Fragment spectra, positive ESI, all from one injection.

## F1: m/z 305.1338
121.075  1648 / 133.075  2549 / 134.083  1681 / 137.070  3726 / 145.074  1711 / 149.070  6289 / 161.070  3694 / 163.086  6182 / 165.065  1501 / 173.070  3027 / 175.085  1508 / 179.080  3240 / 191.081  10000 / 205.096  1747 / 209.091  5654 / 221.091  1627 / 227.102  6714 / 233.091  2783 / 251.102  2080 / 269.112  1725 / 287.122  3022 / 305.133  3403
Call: C12H20N2O7, [M+H]+: Deoxyfructosazine or an isomer (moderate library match). OCC(O)C(O)Cc1cnc(C(O)C(O)C(O)CO)cn1. Retention time: 0.3 min.
Annotated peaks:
121.075 = C7H9N2+
133.075 = C8H9N2+
137.070 = C7H9N2O+
145.074 = C9H9N2+
149.070 = C8H9N2O+
161.070 = C9H9N2O+
163.086 = C9H11N2O+
165.065 = C8H9N2O2+
173.070 = C10H9N2O+
175.085 = C10H11N2O+
179.080 = C9H11N2O2+
191.081 = C10H11N2O2+
209.091 = C10H13N2O3+ loss of C2H8O4
227.102 = C10H15N2O4+ loss of C2H6O3
233.091 = C12H13N2O3+ loss of H8O4
269.112 = C12H17N2O5+ loss of 2 H2O
287.122 = C12H19N2O6+ loss of H2O
305.133 = C12H21N2O7+ (precursor)

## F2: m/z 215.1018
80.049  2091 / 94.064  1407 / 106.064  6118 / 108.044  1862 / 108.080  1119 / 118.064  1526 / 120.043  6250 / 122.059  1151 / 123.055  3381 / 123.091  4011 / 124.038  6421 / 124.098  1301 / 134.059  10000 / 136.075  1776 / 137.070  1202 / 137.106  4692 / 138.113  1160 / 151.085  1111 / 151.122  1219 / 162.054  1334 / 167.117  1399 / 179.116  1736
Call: C9H15N2O4+; most likely C9H14N2O4 as [M+H]+. No structure assigned. (p = 0.98). Retention time: 0.3 min.
Annotated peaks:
80.049 = C5H6N+
94.064 = C6H8N+
106.064 = C7H8N+
108.044 = C6H6NO+
108.080 = C7H10N+
118.064 = C8H8N+ loss of CH7NO4
120.043 = C7H6NO+ loss of C2H9NO3
122.059 = C7H8NO+ loss of C2H7NO3
123.055 = C6H7N2O+ loss of C3H8O3
123.091 = C7H11N2+ loss of C2H4O4
124.038 = C6H6NO2+ loss of C3H9NO2
134.059 = C8H8NO+ loss of CH7NO3
136.075 = C8H10NO+ loss of CH5NO3
137.070 = C7H9N2O+ loss of C2H6O3
137.106 = C8H13N2+ loss of CH2O4
151.085 = C8H11N2O+ loss of CH2O2 + H2O
162.054 = C9H8NO2+ loss of 2 H2O + NH3

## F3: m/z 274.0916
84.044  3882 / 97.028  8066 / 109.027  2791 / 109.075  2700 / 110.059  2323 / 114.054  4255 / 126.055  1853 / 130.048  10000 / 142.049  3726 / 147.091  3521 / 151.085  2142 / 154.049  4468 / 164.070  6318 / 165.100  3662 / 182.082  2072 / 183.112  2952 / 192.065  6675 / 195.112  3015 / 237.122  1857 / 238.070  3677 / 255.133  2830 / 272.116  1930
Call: Composition C11H16NO7+; not identified further. (p = 0.99). Retention time: 0.3 min.
Annotated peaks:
84.044 = C4H6NO+
97.028 = C5H5O2+
109.027 = C6H5O2+
110.059 = C6H8NO+
114.054 = C5H8NO2+
126.055 = C6H8NO2+
130.048 = C5H8NO3+
142.049 = C6H8NO3+
154.049 = C7H8NO3+
164.070 = C9H10NO2+
182.082 = C9H12NO3+ loss of C2H4O4
192.065 = C10H10NO3+ loss of CH6O4
238.070 = C11H12NO5+ loss of 2 H2O
Candidates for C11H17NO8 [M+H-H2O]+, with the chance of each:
O=C(O)C1CCC(=O)N1CC1(O)OCC(O)C(O)C1O, p=0.08
N-Fructosyl pyroglutamate, O=C(O)C1CCC(=O)N1CC1(O)OC(CO)C(O)C1O, p=0.07
not listed, p=0.85

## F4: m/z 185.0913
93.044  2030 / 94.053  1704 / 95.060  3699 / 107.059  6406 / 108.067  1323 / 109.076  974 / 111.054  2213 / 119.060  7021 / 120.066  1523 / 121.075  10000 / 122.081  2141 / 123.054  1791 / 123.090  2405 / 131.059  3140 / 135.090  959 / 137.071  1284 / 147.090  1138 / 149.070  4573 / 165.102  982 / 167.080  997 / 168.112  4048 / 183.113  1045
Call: C8H13N2O3+; most likely C8H12N2O3 as [M+H]+. No structure assigned. (p = 0.97). Retention time: 0.4 min.
Annotated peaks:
93.044 = C5H5N2+ loss of C3H8O3
95.060 = C5H7N2+ loss of C3H6O3
107.059 = C6H7N2+ loss of C2H6O3
109.076 = C6H9N2+ loss of C2H4O3
111.054 = C5H7N2O+ loss of C3H6O2
119.060 = C7H7N2+ loss of CH6O3
121.075 = C7H9N2+ loss of CH2O2 + H2O
123.054 = C6H7N2O+ loss of C2H6O2
123.090 = C7H11N2+ loss of CH2O3
131.059 = C8H7N2+ loss of 3 H2O
137.071 = C7H9N2O+ loss of CH4O2
149.070 = C8H9N2O+ loss of 2 H2O
167.080 = C8H11N2O2+ loss of H2O
Candidates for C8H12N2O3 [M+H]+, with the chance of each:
4-pyrazin-2-ylbutane-1,2,3-triol, OCC(O)C(O)Cc1cnccn1, p=0.49
3-[3-(hydroxymethyl)pyrazin-2-yl]propane-1,2-diol, OCc1nccnc1CC(O)CO, p=0.04
not listed, p=0.47

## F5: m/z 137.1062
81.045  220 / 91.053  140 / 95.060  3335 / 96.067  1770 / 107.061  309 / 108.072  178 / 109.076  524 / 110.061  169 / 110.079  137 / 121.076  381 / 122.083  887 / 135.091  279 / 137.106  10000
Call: Composition C8H13N2+; not identified further. (p = 1.00). Retention time: 0.5 min.
Annotated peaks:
81.045 = C4H5N2+ loss of C4H8
91.053 = C7H7+ loss of CH6N2
95.060 = C5H7N2+ loss of C3H6
107.061 = C6H7N2+ loss of C2H6
109.076 = C6H9N2+ loss of C2H4
121.076 = C7H9N2+ loss of CH4
137.106 = C8H13N2+ (precursor)

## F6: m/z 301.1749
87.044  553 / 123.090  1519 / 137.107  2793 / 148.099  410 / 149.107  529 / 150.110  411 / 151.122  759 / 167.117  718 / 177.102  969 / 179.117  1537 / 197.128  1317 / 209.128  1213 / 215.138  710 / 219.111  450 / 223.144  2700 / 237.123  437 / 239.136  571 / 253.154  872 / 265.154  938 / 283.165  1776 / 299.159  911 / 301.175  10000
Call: Level 4: C14H24N2O5 | [M+H]+. Retention time: 0.5 min.
Annotated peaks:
87.044 = C4H7O2+
123.090 = C7H11N2+
137.107 = C8H13N2+
149.107 = C9H13N2+
150.110 = C6H16NO3+
151.122 = C9H15N2+
167.117 = C9H15N2O+
179.117 = C10H15N2O+
197.128 = C10H17N2O2+
209.128 = C11H17N2O2+ loss of C3H8O3
215.138 = C10H19N2O3+ loss of C4H6O2
219.111 = C12H15N2O2+ loss of C2H10O3
223.144 = C12H19N2O2+ loss of C2H6O3
237.123 = C12H17N2O3+ loss of C2H8O2
239.136 = C12H19N2O3+ loss of C2H6O2
253.154 = C13H21N2O3+ loss of CH4O2
265.154 = C14H21N2O3+ loss of 2 H2O
283.165 = C14H23N2O4+ loss of H2O
301.175 = C14H25N2O5+ (precursor)

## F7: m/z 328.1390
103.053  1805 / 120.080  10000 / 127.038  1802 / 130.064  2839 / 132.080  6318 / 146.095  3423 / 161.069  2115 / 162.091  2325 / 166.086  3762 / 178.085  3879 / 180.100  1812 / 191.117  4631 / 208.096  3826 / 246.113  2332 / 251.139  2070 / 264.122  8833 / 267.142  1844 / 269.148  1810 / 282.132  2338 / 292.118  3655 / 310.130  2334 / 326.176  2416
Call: C15H22NO7+; most likely C15H21NO7 as [M+H]+. No structure assigned. Likely class: Carboxylic acids and derivatives. (p = 0.99). Retention time: 0.5 min.
Annotated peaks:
103.053 = C8H7+
120.080 = C8H10N+
127.038 = C6H7O3+
130.064 = C9H8N+
132.080 = C9H10N+
146.095 = C10H12N+
162.091 = C10H12NO+
166.086 = C9H12NO2+
178.085 = C10H12NO2+
180.100 = C10H14NO2+
208.096 = C11H14NO3+
246.113 = C14H16NO3+ loss of CH6O4
264.122 = C14H18NO4+ loss of CH2O2 + H2O
282.132 = C14H20NO5+ loss of CH2O2
292.118 = C15H18NO5+ loss of 2 H2O

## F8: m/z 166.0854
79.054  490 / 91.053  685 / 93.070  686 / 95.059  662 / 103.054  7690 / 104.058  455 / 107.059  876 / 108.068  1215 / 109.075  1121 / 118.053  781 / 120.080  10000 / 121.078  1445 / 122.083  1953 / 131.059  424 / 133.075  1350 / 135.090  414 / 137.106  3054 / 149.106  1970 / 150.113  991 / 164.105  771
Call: C9H12NO2+; most likely C9H11NO2 as [M+H]+. No structure assigned. (p = 0.95). Retention time: 0.6 min.
Annotated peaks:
79.054 = C6H7+ loss of C3H5NO2
91.053 = C7H7+ loss of C2H5NO2
93.070 = C7H9+ loss of C2H3NO2
103.054 = C8H7+ loss of CH5NO2
120.080 = C8H10N+ loss of CH2O2
Candidates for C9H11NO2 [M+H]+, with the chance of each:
Phenylalanine, NC(Cc1ccccc1)C(=O)O, p=0.25
not listed, p=0.75

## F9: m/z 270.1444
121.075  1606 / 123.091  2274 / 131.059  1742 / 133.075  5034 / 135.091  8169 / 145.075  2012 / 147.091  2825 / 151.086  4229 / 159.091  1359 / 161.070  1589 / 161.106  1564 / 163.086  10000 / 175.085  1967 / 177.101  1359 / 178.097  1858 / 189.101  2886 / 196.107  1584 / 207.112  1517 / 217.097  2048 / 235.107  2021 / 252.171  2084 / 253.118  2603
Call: C12H20N3O4+; most likely C12H19N3O4 as [M+H]+. No structure assigned. (p = 0.76). Retention time: 0.6 min.
Annotated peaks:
121.075 = C7H9N2+
123.091 = C7H11N2+
131.059 = C8H7N2+
133.075 = C8H9N2+
145.075 = C9H9N2+
151.086 = C8H11N2O+
159.091 = C10H11N2+
161.070 = C9H9N2O+
161.106 = C10H13N2+
163.086 = C9H11N2O+
175.085 = C10H11N2O+ loss of C2H9NO3
177.101 = C10H13N2O+ loss of C2H7NO3
178.097 = C9H12N3O+ loss of C3H8O3
189.101 = C11H13N2O+ loss of CH7NO3
196.107 = C9H14N3O2+ loss of C3H6O2
207.112 = C11H15N2O2+ loss of CH5NO2
217.097 = C12H13N2O2+ loss of 2 H2O + NH3
235.107 = C12H15N2O3+ loss of H2O + NH3
253.118 = C12H17N2O4+ loss of NH3

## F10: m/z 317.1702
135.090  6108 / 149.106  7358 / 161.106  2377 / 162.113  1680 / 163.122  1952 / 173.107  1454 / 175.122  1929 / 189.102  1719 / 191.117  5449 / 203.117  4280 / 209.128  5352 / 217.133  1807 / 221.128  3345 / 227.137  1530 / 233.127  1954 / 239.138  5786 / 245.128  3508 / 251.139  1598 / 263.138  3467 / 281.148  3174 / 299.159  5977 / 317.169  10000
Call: C14H25N2O6+; most likely C14H24N2O6 as [M+H]+. No structure assigned. (p = 0.97). Retention time: 0.6 min.
Annotated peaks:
149.106 = C9H13N2+
161.106 = C10H13N2+
163.122 = C10H15N2+
173.107 = C11H13N2+
175.122 = C11H15N2+
189.102 = C11H13N2O+
191.117 = C11H15N2O+
203.117 = C12H15N2O+
209.128 = C11H17N2O2+
217.133 = C13H17N2O+
221.128 = C12H17N2O2+ loss of C2H8O4
227.137 = C11H19N2O3+ loss of C3H6O3
233.127 = C13H17N2O2+ loss of CH8O4
239.138 = C12H19N2O3+ loss of C2H6O3
245.128 = C14H17N2O2+ loss of H8O4
251.139 = C13H19N2O3+ loss of CH6O3
263.138 = C14H19N2O3+ loss of 3 H2O
281.148 = C14H21N2O4+ loss of 2 H2O
299.159 = C14H23N2O5+ loss of H2O
317.169 = C14H25N2O6+ (precursor)
Candidates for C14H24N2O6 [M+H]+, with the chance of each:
CC(c1cnc(C(C)C(O)C(O)CO)cn1)C(O)C(O)CO, p=0.18
not listed, p=0.82

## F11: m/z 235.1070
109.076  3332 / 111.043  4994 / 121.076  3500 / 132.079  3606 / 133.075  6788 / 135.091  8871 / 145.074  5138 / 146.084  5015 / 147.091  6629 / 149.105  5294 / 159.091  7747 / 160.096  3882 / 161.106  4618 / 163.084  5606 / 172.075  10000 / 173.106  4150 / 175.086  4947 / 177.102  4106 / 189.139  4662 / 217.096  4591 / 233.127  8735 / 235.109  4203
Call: C12H15N2O3+; most likely C12H14N2O3 as [M+H]+. No structure assigned. (p = 0.94). Retention time: 0.6 min.
Annotated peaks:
109.076 = C6H9N2+
111.043 = C6H7O2+
121.076 = C7H9N2+
132.079 = C9H10N+
133.075 = C8H9N2+
145.074 = C9H9N2+ loss of C3H6O3
159.091 = C10H11N2+ loss of C2H4O3
161.106 = C10H13N2+ loss of C2H2O3
163.084 = C9H11N2O+ loss of C3H4O2
172.075 = C11H10NO+ loss of CH5NO2
173.106 = C11H13N2+ loss of CH2O3
175.086 = C10H11N2O+ loss of C2H4O2
177.102 = C10H13N2O+ loss of C2H2O2
217.096 = C12H13N2O2+ loss of H2O
235.109 = C12H15N2O3+ (precursor)

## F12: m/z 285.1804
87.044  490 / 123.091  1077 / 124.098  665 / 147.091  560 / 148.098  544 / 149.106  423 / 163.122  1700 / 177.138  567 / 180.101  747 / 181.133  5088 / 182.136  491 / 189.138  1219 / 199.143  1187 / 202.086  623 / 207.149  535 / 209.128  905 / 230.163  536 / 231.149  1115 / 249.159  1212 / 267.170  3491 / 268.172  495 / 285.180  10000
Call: Level 4: C14H24N2O4 | [M+H]+. Retention time: 0.7 min.
Annotated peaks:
87.044 = C4H7O2+
123.091 = C7H11N2+
149.106 = C9H13N2+
163.122 = C10H15N2+
177.138 = C11H17N2+
180.101 = C10H14NO2+
181.133 = C10H17N2O+
189.138 = C12H17N2+ loss of C2H8O4
199.143 = C10H19N2O2+ loss of C4H6O2
207.149 = C12H19N2O+ loss of C2H6O3
209.128 = C11H17N2O2+ loss of C3H8O2
231.149 = C14H19N2O+ loss of 3 H2O
249.159 = C14H21N2O2+ loss of 2 H2O
267.170 = C14H23N2O3+ loss of H2O
285.180 = C14H25N2O4+ (precursor)

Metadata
Species: Solanum tuberosum
Acquired on: maXis
Preparation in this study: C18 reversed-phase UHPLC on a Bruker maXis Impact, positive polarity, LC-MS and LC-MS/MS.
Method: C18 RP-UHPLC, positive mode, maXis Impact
Project: Food potato 2018
Repository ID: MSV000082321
